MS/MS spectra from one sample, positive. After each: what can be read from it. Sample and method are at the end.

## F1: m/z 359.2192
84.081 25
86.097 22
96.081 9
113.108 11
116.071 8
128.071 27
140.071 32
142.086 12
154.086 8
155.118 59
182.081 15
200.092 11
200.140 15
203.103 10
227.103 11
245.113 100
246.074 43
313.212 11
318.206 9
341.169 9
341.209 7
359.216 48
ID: Likely formula C17H30N2O6 ([M+H]+, ion C17H31N2O6+). RT 216 s.
Fragment ions: 84.081 C5H10N+; 86.097 C5H12N+; 96.081 C6H10N+; 113.108 C6H13N2+; 116.071 C5H10NO2+; 128.071 C6H10NO2+; 140.071 C7H10NO2+; 142.086 C7H12NO2+; 154.086 C8H12NO2+; 155.118 C8H15N2O+; 182.081 C9H12NO3+; 200.092 C9H14NO4+; 203.103 C8H15N2O4+; 227.103 C10H15N2O4+; 245.113 C10H17N2O5+; 313.212 C16H29N2O4+ (CH2O2 lost); 341.209 C17H29N2O5+ (H2O lost); 359.216 C17H31N2O6+ precursor

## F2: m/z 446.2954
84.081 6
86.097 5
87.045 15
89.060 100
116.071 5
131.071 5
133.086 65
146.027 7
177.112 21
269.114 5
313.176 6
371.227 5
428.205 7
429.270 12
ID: Likely formula C19H40O10 ([M+NH4]+, ion C19H44NO10+). Class: Organooxygen compounds. RT 231 s.
Fragment ions: 87.045 C4H7O2+; 89.060 C4H9O2+; 131.071 C6H11O3+; 133.086 C6H13O3+; 177.112 C8H17O4+; 371.227 C16H35O9+ (C3H9NO lost); 429.270 C19H41O10+ (NH3 lost)
Chance of each structure for C19H40O10 [M+NH4]+: CC(O)COCCOCCOCCOCCOCCOCCOCCOCCO 27%; CC(CO)OCCOCCOCCOCCOCCOCCOCCOCCO (in silico) 9%; nonaethylene glycol monomethyl ether, COCCOCCOCCOCCOCCOCCOCCOCCOCCO 7%; OCCCOCCOCCOCCOCCOCCOCCOCCOCCO (in silico) 4%; not listed 53%

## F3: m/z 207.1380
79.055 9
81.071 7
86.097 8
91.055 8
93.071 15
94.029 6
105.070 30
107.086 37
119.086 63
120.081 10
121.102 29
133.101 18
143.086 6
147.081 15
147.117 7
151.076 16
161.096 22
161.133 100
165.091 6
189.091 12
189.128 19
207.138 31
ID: Ion formula C13H19O2+; adduct and structure open. RT 198 s.
Fragment ions: 79.055 C6H7+; 81.071 C6H9+; 91.055 C7H7+; 93.071 C7H9+; 105.070 C8H9+; 107.086 C8H11+; 119.086 C9H11+ (C4H8O2 lost); 121.102 C9H13+ (C4H6O2 lost); 133.101 C10H13+ (C3H6O2 lost); 143.086 C11H11+ (C2H8O2 lost); 147.081 C10H11O+ (C3H8O lost); 147.117 C11H15+ (C2H4O2 lost); 151.076 C9H11O2+ (C4H8 lost); 161.096 C11H13O+ (C2H6O lost); 161.133 C12H17+ (CH2O2 lost); 165.091 C10H13O2+ (C3H6 lost); 189.128 C13H17O+ (H2O lost); 207.138 C13H19O2+ precursor

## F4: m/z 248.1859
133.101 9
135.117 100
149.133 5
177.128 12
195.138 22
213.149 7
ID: Likely formula C12H22O4 ([M+NH4]+, ion C12H26NO4+). RT 223 s.
Fragment ions: 133.101 C10H13+; 135.117 C10H15+; 149.133 C11H17+ (CH9NO4 lost); 177.128 C12H17O+ (H9NO3 lost); 195.138 C12H19O2+ (2 H2O + NH3 lost); 213.149 C12H21O3+ (H2O + NH3 lost)

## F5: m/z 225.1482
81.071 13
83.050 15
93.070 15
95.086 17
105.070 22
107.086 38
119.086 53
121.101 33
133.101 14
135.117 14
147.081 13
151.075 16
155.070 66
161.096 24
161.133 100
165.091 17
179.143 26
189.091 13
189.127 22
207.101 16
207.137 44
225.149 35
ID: Ion formula C13H21O3+; adduct and structure open. RT 197 s.
Fragment ions: 81.071 C6H9+; 83.050 C5H7O+; 93.070 C7H9+; 95.086 C7H11+; 105.070 C8H9+; 107.086 C8H11+; 119.086 C9H11+; 121.101 C9H13+; 133.101 C10H13+ (C3H8O3 lost); 135.117 C10H15+ (C3H6O3 lost); 147.081 C10H11O+ (C3H10O2 lost); 151.075 C9H11O2+ (C4H10O lost); 155.070 C8H11O3+ (C5H10 lost); 161.096 C11H13O+ (C2H8O2 lost); 161.133 C12H17+ (CH2O2 + H2O lost); 165.091 C10H13O2+ (C3H8O lost); 179.143 C12H19O+ (CH2O2 lost); 189.127 C13H17O+ (2 H2O lost); 225.149 C13H21O3+ precursor

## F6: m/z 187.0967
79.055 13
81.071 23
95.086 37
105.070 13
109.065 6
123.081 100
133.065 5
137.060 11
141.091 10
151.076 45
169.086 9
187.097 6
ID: Likely formula C9H14O4 ([M+H]+, ion C9H15O4+). RT 188 s.
Fragment ions: 79.055 C6H7+; 81.071 C6H9+; 95.086 C7H11+ (C2H4O4 lost); 105.070 C8H9+ (CH6O4 lost); 109.065 C7H9O+ (C2H6O3 lost); 123.081 C8H11O+ (CH2O2 + H2O lost); 133.065 C9H9O+ (3 H2O lost); 137.060 C8H9O2+ (CH6O2 lost); 141.091 C8H13O2+ (CH2O2 lost); 151.076 C9H11O2+ (2 H2O lost); 169.086 C9H13O3+ (H2O lost); 187.097 C9H15O4+ precursor

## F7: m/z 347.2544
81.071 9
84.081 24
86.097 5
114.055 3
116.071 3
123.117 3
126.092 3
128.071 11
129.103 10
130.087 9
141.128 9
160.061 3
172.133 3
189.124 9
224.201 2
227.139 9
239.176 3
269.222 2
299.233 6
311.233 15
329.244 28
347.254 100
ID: Ion formula probably C17H35N2O5+. RT 213 s.
Fragment ions: 81.071 C6H9+; 84.081 C5H10N+; 86.097 C5H12N+; 114.055 C5H8NO2+; 116.071 C5H10NO2+; 123.117 C9H15+; 126.092 C7H12NO+; 128.071 C6H10NO2+; 129.103 C6H13N2O+; 130.087 C6H12NO2+; 141.128 C9H17O+; 160.061 C6H10NO4+; 172.133 C9H18NO2+; 189.124 C8H17N2O3+; 224.201 C14H26NO+; 269.222 C15H29N2O2+ (C2H6O3 lost); 299.233 C16H31N2O3+ (CH4O2 lost); 311.233 C17H31N2O3+ (2 H2O lost); 329.244 C17H33N2O4+ (H2O lost); 347.254 C17H35N2O5+ precursor
Chance of each structure for C17H34N2O5 [M+H]+: N(2)-acetyl-N(6)-(1,4-dihydroxynonan-3-yl)-lysine, CCCCCC(O)C(CCO)NCCCCC(NC(C)=O)C(=O)O 48%; not listed 52%

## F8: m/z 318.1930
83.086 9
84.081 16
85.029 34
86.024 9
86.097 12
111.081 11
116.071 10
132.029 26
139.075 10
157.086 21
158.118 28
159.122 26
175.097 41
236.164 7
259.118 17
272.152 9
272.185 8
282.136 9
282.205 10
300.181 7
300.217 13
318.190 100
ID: Lipid: CAR 8:1;O2 (C15H27NO6, [M+H]+). Only the carbons, unsaturation and extra oxygens of the chain are known. RT 197 s.
Fragment ions: 83.086 C6H11+; 84.081 C5H10N+; 85.029 C4H5O2+; 86.024 C3H4NO2+; 86.097 C5H12N+; 111.081 C7H11O+; 116.071 C5H10NO2+; 132.029 C4H6NO4+; 139.075 C8H11O2+; 157.086 C8H13O3+; 158.118 C8H16NO2+; 175.097 C8H15O4+; 236.164 C14H22NO2+ (CH6O4 lost); 259.118 C12H19O6+ (C3H9N lost); 300.181 C15H26NO5+ (H2O lost); 318.190 C15H28NO6+ precursor

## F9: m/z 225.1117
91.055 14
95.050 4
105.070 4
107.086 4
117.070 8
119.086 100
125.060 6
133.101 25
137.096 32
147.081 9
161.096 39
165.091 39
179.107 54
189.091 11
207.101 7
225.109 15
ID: Likely formula C12H16O4 ([M+H]+, ion C12H17O4+). RT 229 s.
Fragment ions: 91.055 C7H7+; 95.050 C6H7O+; 105.070 C8H9+; 107.086 C8H11+; 117.070 C9H9+; 119.086 C9H11+; 125.060 C7H9O2+; 133.101 C10H13+ (C2H4O4 lost); 137.096 C9H13O+ (C3H4O3 lost); 147.081 C10H11O+ (C2H6O3 lost); 161.096 C11H13O+ (CH2O2 + H2O lost); 165.091 C10H13O2+ (C2H4O2 lost); 179.107 C11H15O2+ (CH2O2 lost); 189.091 C12H13O2+ (2 H2O lost)

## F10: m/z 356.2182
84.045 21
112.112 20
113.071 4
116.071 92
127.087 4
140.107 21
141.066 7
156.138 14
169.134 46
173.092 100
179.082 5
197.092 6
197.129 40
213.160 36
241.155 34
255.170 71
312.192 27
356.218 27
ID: Ion formula probably C17H30N3O5+. RT 217 s.
Fragment ions: 84.045 C4H6NO+; 112.112 C7H14N+; 113.071 C5H9N2O+; 116.071 C5H10NO2+; 127.087 C6H11N2O+; 140.107 C8H14NO+; 141.066 C6H9N2O2+; 156.138 C9H18NO+; 169.134 C9H17N2O+; 173.092 C7H13N2O3+; 179.082 C9H11N2O2+; 197.092 C9H13N2O3+; 197.129 C10H17N2O2+; 213.160 C11H21N2O2+; 241.155 C12H21N2O3+; 255.170 C13H23N2O3+; 312.192 C15H26N3O4+ (C2H4O lost); 356.218 C17H30N3O5+ precursor

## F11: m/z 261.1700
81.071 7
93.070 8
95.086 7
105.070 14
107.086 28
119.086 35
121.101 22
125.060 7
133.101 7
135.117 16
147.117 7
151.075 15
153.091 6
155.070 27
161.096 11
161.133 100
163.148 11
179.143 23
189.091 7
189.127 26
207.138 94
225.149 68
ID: Likely formula C13H24O5 ([M+H]+, ion C13H25O5+). RT 197 s.
Fragment ions: 81.071 C6H9+; 93.070 C7H9+; 95.086 C7H11+; 105.070 C8H9+; 107.086 C8H11+; 119.086 C9H11+; 121.101 C9H13+; 125.060 C7H9O2+; 133.101 C10H13+; 135.117 C10H15+; 147.117 C11H15+; 161.096 C11H13O+; 161.133 C12H17+; 163.148 C12H19+ (CH6O5 lost); 179.143 C12H19O+ (CH6O4 lost); 189.127 C13H17O+ (H8O4 lost); 207.138 C13H19O2+ (3 H2O lost); 225.149 C13H21O3+ (2 H2O lost)

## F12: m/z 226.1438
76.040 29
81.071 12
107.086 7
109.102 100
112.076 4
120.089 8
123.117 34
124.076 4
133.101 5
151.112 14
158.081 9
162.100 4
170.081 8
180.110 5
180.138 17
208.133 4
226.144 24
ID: Ion formula C12H20NO3+; adduct and structure open. Class: Carboxylic acids and derivatives. RT 228 s.
Fragment ions: 76.040 C2H6NO2+; 81.071 C6H9+; 107.086 C8H11+; 109.102 C8H13+; 112.076 C6H10NO+; 123.117 C9H15+; 124.076 C7H10NO+; 133.101 C10H13+ (C2H7NO3 lost); 151.112 C10H15O+ (C2H5NO2 lost); 158.081 C7H12NO3+ (C5H8 lost); 170.081 C8H12NO3+ (C4H8 lost); 180.138 C11H18NO+ (CH2O2 lost); 208.133 C12H18NO2+ (H2O lost); 226.144 C12H20NO3+ precursor

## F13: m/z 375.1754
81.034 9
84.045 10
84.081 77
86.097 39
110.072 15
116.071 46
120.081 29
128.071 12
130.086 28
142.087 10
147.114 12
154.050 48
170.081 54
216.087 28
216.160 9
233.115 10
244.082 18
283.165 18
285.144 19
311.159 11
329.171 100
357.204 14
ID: Ion formula C16H27N2O8+; adduct and structure open. Class: Carboxylic acids and derivatives. RT 188 s.
Fragment ions: 81.034 C5H5O+; 84.045 C4H6NO+; 84.081 C5H10N+; 86.097 C5H12N+; 116.071 C5H10NO2+; 120.081 C8H10N+; 128.071 C6H10NO2+; 130.086 C6H12NO2+; 142.087 C7H12NO2+; 147.114 C6H15N2O2+; 154.050 C7H8NO3+; 170.081 C8H12NO3+; 216.087 C9H14NO5+; 216.160 C11H22NO3+; 244.082 C10H14NO6+; 283.165 C14H23N2O4+ (C2H4O4 lost); 285.144 C13H21N2O5+ (C3H6O3 lost); 311.159 C15H23N2O5+ (CH2O2 + H2O lost); 329.171 C15H25N2O6+ (CH2O2 lost)

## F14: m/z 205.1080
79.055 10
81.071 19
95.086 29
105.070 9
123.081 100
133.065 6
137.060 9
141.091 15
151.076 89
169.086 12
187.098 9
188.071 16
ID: Likely formula C9H16O5 ([M+H]+, ion C9H17O5+). RT 188 s.
Fragment ions: 79.055 C6H7+; 81.071 C6H9+; 95.086 C7H11+; 105.070 C8H9+; 123.081 C8H11O+ (CH6O4 lost); 133.065 C9H9O+ (H8O4 lost); 137.060 C8H9O2+ (CH8O3 lost); 141.091 C8H13O2+ (CH2O2 + H2O lost); 151.076 C9H11O2+ (3 H2O lost); 169.086 C9H13O3+ (2 H2O lost)
Chance of each structure for C9H16O5 [M+H]+: 4-hydroxynonanedioic acid, O=C(O)CCCCC(O)CCC(=O)O 15%; 3-hydroxynonanedioic acid, O=C(O)CCCCCC(O)CC(=O)O (in silico) 8%; 2-hydroxynonanedioic acid, O=C(O)CCCCCCC(O)C(=O)O 7%; not listed 70%

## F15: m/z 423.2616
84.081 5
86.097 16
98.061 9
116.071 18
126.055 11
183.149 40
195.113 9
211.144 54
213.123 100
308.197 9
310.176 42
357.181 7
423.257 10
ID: Likely formula C21H34N4O5 ([M+H]+, ion C21H35N4O5+). Class: Polypeptides. RT 226 s.
Fragment ions: 84.081 C5H10N+; 86.097 C5H12N+; 98.061 C5H8NO+; 116.071 C5H10NO2+; 126.055 C6H8NO2+; 183.149 C10H19N2O+; 195.113 C10H15N2O2+; 211.144 C11H19N2O2+; 213.123 C10H17N2O3+; 308.197 C16H26N3O3+; 310.176 C15H24N3O4+; 423.257 C21H35N4O5+ precursor
Chance of each structure for C21H34N4O5 [M+H]+: CC(C)CC(N)C(=O)N1CCCC1C(=O)N1CCCC1C(=O)N1CCCC1C(=O)O (in silico) 12%; CCC(C)C(N)C(=O)N1CCCC1C(=O)N1CCCC1C(=O)N1CCCC1C(=O)O (in silico) 9%; not listed 79%

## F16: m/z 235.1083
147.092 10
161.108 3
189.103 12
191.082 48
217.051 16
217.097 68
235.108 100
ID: Ion formula C12H15N2O3+; adduct and structure open. RT 241 s.
Fragment ions: 147.092 C9H11N2+ (C3H4O3 lost); 161.108 C10H13N2+ (C2H2O3 lost); 189.103 C11H13N2O+ (CH2O2 lost); 191.082 C10H11N2O2+ (C2H4O lost); 217.097 C12H13N2O2+ (H2O lost); 235.108 C12H15N2O3+ precursor

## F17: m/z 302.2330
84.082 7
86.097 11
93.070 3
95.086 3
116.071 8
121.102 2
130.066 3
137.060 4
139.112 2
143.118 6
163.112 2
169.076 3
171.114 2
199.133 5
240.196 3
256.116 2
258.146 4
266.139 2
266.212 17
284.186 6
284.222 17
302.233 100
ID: Likely formula C16H31NO4 ([M+H]+, ion C16H32NO4+). RT 194 s.
Fragment ions: 84.082 C5H10N+; 86.097 C5H12N+; 93.070 C7H9+; 95.086 C7H11+; 116.071 C5H10NO2+; 121.102 C9H13+; 130.066 C9H8N+; 137.060 C8H9O2+; 139.112 C9H15O+; 163.112 C11H15O+; 199.133 C11H19O3+; 240.196 C14H26NO2+ (C2H6O2 lost); 266.212 C16H28NO2+ (2 H2O lost); 284.222 C16H30NO3+ (H2O lost); 302.233 C16H32NO4+ precursor
Chance of each structure for C16H31NO4 [M+H]+: 2-(undecylamino)pentanedioic acid, CCCCCCCCCCCNC(CCC(=O)O)C(=O)O 9%; 3-hydroxyundecanoyl 2-aminopentanoic acid, CCCCCCCCC(O)CC(=O)NC(CCC)C(=O)O 4%; Thr-C12:0, CCCCCCCCCCCC(=O)NC(C(=O)O)C(C)O 4%; not listed 83%

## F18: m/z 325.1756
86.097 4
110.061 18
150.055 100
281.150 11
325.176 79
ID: Ion formula probably C16H25N2O5+. Another ion of the same compound would help confirm this. RT 213 s.
Fragment ions: 86.097 C5H12N+; 110.061 C6H8NO+; 150.055 C8H8NO2+; 281.150 C14H21N2O4+ (C2H4O lost); 325.176 C16H25N2O5+ precursor

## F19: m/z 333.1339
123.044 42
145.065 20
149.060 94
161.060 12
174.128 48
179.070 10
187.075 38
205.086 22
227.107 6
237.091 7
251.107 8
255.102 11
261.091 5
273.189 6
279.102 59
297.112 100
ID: Ion formula C18H21O6+; adduct and structure open. RT 225 s.
Fragment ions: 123.044 C7H7O2+; 145.065 C10H9O+; 149.060 C9H9O2+; 161.060 C10H9O2+; 179.070 C10H11O3+; 187.075 C12H11O2+; 205.086 C12H13O3+; 227.107 C15H15O2+; 237.091 C16H13O2+ (C2H8O4 lost); 251.107 C17H15O2+ (CH6O4 lost); 255.102 C16H15O3+ (C2H6O3 lost); 261.091 C18H13O2+ (H8O4 lost); 279.102 C18H15O3+ (3 H2O lost); 297.112 C18H17O4+ (2 H2O lost)

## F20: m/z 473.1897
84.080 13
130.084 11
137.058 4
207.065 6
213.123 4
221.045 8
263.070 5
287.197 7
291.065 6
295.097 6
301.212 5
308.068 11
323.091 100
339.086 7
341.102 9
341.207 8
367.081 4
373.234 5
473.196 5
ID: Unassigned. RT 233 s.

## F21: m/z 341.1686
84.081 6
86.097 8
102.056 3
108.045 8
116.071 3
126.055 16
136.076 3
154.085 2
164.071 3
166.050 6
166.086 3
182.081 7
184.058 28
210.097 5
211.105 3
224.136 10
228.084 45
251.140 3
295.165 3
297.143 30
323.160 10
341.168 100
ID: Likely formula C14H26N2O6 ([M+Na]+, ion C14H26N2NaO6+). RT 202 s.
Fragment ions: 84.081 C5H10N+; 86.097 C5H12N+; 102.056 C4H8NO2+; 108.045 C6H6NO+; 116.071 C5H10NO2+; 126.055 C6H8NO2+; 136.076 C8H10NO+; 154.085 C6H13NNaO2+; 164.071 C9H10NO2+; 166.050 C8H8NO3+; 166.086 C9H12NO2+; 182.081 C9H12NO3+; 184.058 C6H11NNaO4+; 210.097 C7H16NO6+; 211.105 C8H16N2NaO3+; 228.084 C8H15NNaO5+; 251.140 C13H19N2O3+ (CH7NaO3 lost); 297.143 C12H22N2NaO5+ (C2H4O lost); 341.168 C14H26N2NaO6+ precursor

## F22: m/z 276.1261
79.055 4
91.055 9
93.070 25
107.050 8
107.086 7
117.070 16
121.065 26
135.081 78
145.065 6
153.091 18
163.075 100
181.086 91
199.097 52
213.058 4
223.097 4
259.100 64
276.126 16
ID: Ion formula C12H22NO4S+; adduct and structure open. RT 210 s.
Fragment ions: 79.055 C6H7+; 91.055 C7H7+; 93.070 C7H9+; 107.050 C7H7O+; 107.086 C8H11+; 117.070 C9H9+; 121.065 C8H9O+; 135.081 C9H11O+; 145.065 C10H9O+; 153.091 C9H13O2+; 163.075 C10H11O2+; 181.086 C10H13O3+ (C2H9NOS lost); 199.097 C10H15O4+ (C2H7NS lost); 213.058 C10H13O3S+ (C2H9NO lost); 259.100 C12H19O4S+ (NH3 lost); 276.126 C12H22NO4S+ precursor

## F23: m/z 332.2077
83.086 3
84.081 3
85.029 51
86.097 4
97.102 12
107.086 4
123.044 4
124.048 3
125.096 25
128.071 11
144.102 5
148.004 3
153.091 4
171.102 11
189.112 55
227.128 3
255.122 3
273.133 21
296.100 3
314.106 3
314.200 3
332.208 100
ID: [M+H]+ of CAR 9:1;O2, C16H29NO6 (rule-based lipid annotation). Only the carbons, unsaturation and extra oxygens of the chain are known. RT 232 s.
Fragment ions: 83.086 C6H11+; 84.081 C5H10N+; 85.029 C4H5O2+; 86.097 C5H12N+; 97.102 C7H13+; 107.086 C8H11+; 123.044 C7H7O2+; 125.096 C8H13O+; 128.071 C6H10NO2+; 144.102 C7H14NO2+; 153.091 C9H13O2+; 171.102 C9H15O3+; 189.112 C9H17O4+; 227.128 C12H19O4+; 255.122 C13H19O5+ (C3H11NO lost); 273.133 C13H21O6+ (C3H9N lost); 332.208 C16H30NO6+ precursor

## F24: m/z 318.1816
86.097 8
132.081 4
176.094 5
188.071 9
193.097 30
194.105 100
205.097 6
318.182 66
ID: Ion formula probably C17H24N3O3+. RT 239 s.
Fragment ions: 86.097 C5H12N+; 132.081 C9H10N+; 188.071 C11H10NO2+; 193.097 C10H13N2O2+; 194.105 C10H14N2O2+•; 205.097 C11H13N2O2+; 318.182 C17H24N3O3+ precursor

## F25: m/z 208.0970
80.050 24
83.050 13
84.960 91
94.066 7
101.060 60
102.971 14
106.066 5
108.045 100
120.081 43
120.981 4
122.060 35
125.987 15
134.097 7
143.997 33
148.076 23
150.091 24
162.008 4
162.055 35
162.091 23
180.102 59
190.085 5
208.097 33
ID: Ion formula C11H14NO3+; adduct and structure open. RT 219 s.
Fragment ions: 80.050 C5H6N+; 83.050 C5H7O+; 94.066 C6H8N+; 101.060 C5H9O2+; 106.066 C7H8N+; 108.045 C6H6NO+; 120.081 C8H10N+ (C3H4O3 lost); 122.060 C7H8NO+ (C4H6O2 lost); 134.097 C9H12N+ (C2H2O3 lost); 148.076 C9H10NO+ (C2H4O2 lost); 150.091 C9H12NO+ (C2H2O2 lost); 162.055 C9H8NO2+ (C2H6O lost); 162.091 C10H12NO+ (CH2O2 lost); 180.102 C10H14NO2+ (CO lost); 208.097 C11H14NO3+ precursor
Chance of each structure: 5-[2-formyl-5-(hydroxymethyl)pyrrol-1-yl]pentanoic acid, O=Cc1ccc(CO)n1CCCCC(=O)O as [M+H-H2O]+ (in silico) 6%; CC(C)C1C(=O)OCc2ccc(C=O)n21 as [M+H]+ 6%; CC(CC(=O)O)Cn1c(C=O)ccc1CO as [M+H-H2O]+ (in silico) 3%; not listed 85%

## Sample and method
Organism: Mus musculus
Instrument: Q Exactive
Study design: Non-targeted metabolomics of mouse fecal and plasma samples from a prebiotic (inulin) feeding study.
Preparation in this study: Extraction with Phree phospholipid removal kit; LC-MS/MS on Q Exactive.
Material: feces
Treatment: inulin prebiotic
Extract: Phree phospholipid removal kit
Data set: Plasma and Fecal Samples
